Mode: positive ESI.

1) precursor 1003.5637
20-100%: 448.249 466.261 467.264 484.271
0-20%: 126.022 [C2H8NO3S+] 323.239 341.247 [C23H33O2+] 449.257 468.259 485.280
Call: Ion formula C50H87N2O14S2+; adduct and structure open. Class: Steroids and steroid derivatives. Confidence 0.94. Eluted at 225 s.
Ranked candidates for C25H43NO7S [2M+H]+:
CC(CC(=O)NCCS(=O)(=O)O)C1CCC2C3C(O)CC4CC(O)CCC4(C)C3CC(O)C12C (0.30)
CC12CCC(O)CC1CC(O)C1C2CC(O)C2(C)C(CCCC(=O)NCCS(=O)(=O)O)CCC12 (0.04)
not listed (0.66)

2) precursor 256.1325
20-100%: 105.035 [C7H5O+] 117.069 [C9H9+]
0-20%: 106.039 115.065 126.024 159.114 169.086 169.104 185.134 197.130
Call: Ion formula C16H18NO2+; adduct and structure open. Confidence 0.90. Eluted at 245 s.

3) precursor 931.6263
20-100%: 412.283 [C26H38NO3+] 413.286 428.280 [C26H38NO4+] 430.293 446.290 [C26H40NO5+]
0-20%: 335.236 [C24H31O+] 337.252 [C24H33O+] 431.296 448.304 [C26H42NO5+] 464.295 [C33H38NO+]
Call: Ion formula C52H87N2O12+; adduct and structure open. Class: Steroids and steroid derivatives. Confidence 1.00. Eluted at 258 s.
Ranked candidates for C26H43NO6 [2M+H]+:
glycocholic acid, CC(CCC(=O)NCC(=O)O)C1CCC2C3C(O)CC4CC(O)CCC4(C)C3CC(O)C12C (0.30)
not listed (0.70)

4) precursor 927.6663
20-100%: 339.266 428.313 429.316 430.294 [C26H40NO4+] 446.324
0-20%: 321.256 [C24H33+] 340.270 412.283 [C26H38NO3+] 447.327 448.307 [C26H42NO5+]
Call: Ion formula C54H91N2O10+; adduct and structure open. Class: Steroids and steroid derivatives. Confidence 0.99. Eluted at 296 s.

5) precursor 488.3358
20-100%: 145.101 [C11H13+] 159.117 [C12H15+] 161.132 [C12H17+] 175.147 [C13H19+] 186.073 201.164 [C15H21+] 213.163 [C16H21+] 215.179 [C16H23+] 321.256 [C24H33+] 452.308
Call: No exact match. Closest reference: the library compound, CC(CCC(=O)N(C)CC(=O)O)C1CCC2C3C(O)CC4CC(O)CCC4(C)C3CCC12C ([M+H-H2O]+ 446.3265), shifted by +42.0106 (+C2H2O). Ion formula C29H46NO5+. Treat the relationship as a lead only. Eluted at 318 s.

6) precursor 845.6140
20-100%: 337.250 [C24H33O+] 369.277 [C25H37O2+] 370.280 387.287 [C25H39O3+] 388.291
0-20%: 159.117 [C12H15+] 161.133 [C12H17+] 338.253 355.261 [C24H35O2+] 405.298 [C25H41O4+]
Call: Ion formula C50H85O10+; adduct and structure open. Class: Steroids and steroid derivatives. Confidence 0.99. Eluted at 333 s.
Ranked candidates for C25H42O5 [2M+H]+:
Cholic Acid, Methyl Ester, COC(=O)CCC(C)C1CCC2C3C(O)CC4CC(O)CCC4(C)C3CC(O)C12C (0.30)
COC(=O)CCC(C)C1CC(O)C2C3C(O)CC4CC(O)CCC4(C)C3CCC12C (0.04)
COC(=O)CCC(C)C1CCC2C3CCC4(O)CC(O)CCC4(C)C3CC(O)C12C (0.03)
not listed (0.63)

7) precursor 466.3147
20-100%: 159.117 [C12H15+] 161.132 [C12H17+] 184.073 199.148 [C15H19+] 292.299 319.237 337.251 [C24H33O+] 338.258 [C24H34O+•] 355.261 [C24H35O2+] 412.284 [C26H38NO3+ (3 H2O lost)]
Call: Level 3: C26H43NO6 | [M+H]+ | glycohyocholic acid or isomer | CC(CCC(=O)NCC(=O)O)C1CCC2C3C(O)C(O)C4CC(O)CCC4(C)C3CCC12C. Class: Lipids and lipid-like molecules / Steroids and steroid derivatives. Eluted at 372 s.

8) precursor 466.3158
20-100%: 158.081 [C7H12NO3+] 159.117 [C12H15+] 161.133 [C12H17+] 184.073 [C9H12O4+•] 199.150 319.237 337.251 [C24H33O+] 338.255 355.264 [C24H35O2+] 412.281 [C23H40O6+•]
Call: Ion C26H44NO6+; neutral C26H43NO6, RDBE 6; structure open. Eluted at 373 s.

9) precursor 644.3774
20-100%: 184.073 [C5H15NO4P+] 188.092 [C8H14NO4+] 341.303 [C21H41O3+] 342.304
0-20%: 122.058 152.071 [C8H10NO2+] 220.037 [C7H11NO5P+] 294.074 542.321 560.337 [C28H51NO8P+ (CH8O4 lost)]
Call: Ion C29H59NO12P+, likely [M+H]+ of C29H58NO12P; structure open. Class: Glycerophospholipids. Confidence 0.94. Eluted at 374 s.
Ranked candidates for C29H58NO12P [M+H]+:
CCCCCCCCCCCCCCCCCC(=O)OCC(O)COP(=O)(O)OCCNCC1(O)OCC(O)C(O)C1O (0.32)
CCCCCCCCCCCCCCCCCC(=O)OC(CO)COP(=O)(O)OCCNCC1(O)OCC(O)C(O)C1O (0.17)
not listed (0.51)

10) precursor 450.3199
20-100%: 158.081 [C7H12NO3+] 161.133 [C12H17+] 175.148 [C13H19+] 184.074 [C9H12O4+•] 201.164 [C15H21+] 215.182 321.257 [C24H33+] 339.265 414.298 [C26H40NO3+ (2 H2O lost)] 415.305
Call: Level 4: C26H43NO5 | [M+H]+. Eluted at 379 s.

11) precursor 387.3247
20-100%: 135.117 [C10H15+] 147.117 [C11H15+] 161.133 [C12H17+] 175.148 [C13H19+] 187.146 189.164 [C14H21+] 201.163 [C15H21+] 215.179 [C16H23+] 351.303 [C26H39+ (2 H2O lost)] 369.314 [C26H41O+ (H2O lost)]
Call: Level 3: related to the [M+H-H2O]+ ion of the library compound, CC(CCC(O)C(C)C(=O)O)C1CCC2C3C(O)CC4CC(O)CCC4(C)C3CCC12C, with -CH2O2 (-46.0055 Da). That gives C26H43O2+. The scaffold is a hypothesis. Eluted at 393 s.

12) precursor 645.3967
20-100%: 469.363 [C29H50NaO3+] 470.366
0-20%: 165.092 181.010 184.073 [C9H12O4+•] 199.021 [C6H8NaO6+] 461.324 468.359 471.367 645.397 [C35H58NaO9+ precursor]
Call: Ion C35H58NaO9+, likely [M+Na]+ of C35H58O9; structure open. Confidence 0.96. Eluted at 404 s.

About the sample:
Source given for the study: animalia
Mass spectrometer: maXis
Preparation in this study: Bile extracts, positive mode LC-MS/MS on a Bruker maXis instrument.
Method: positive mode LC-MS/MS, maXis
Material: bile
Data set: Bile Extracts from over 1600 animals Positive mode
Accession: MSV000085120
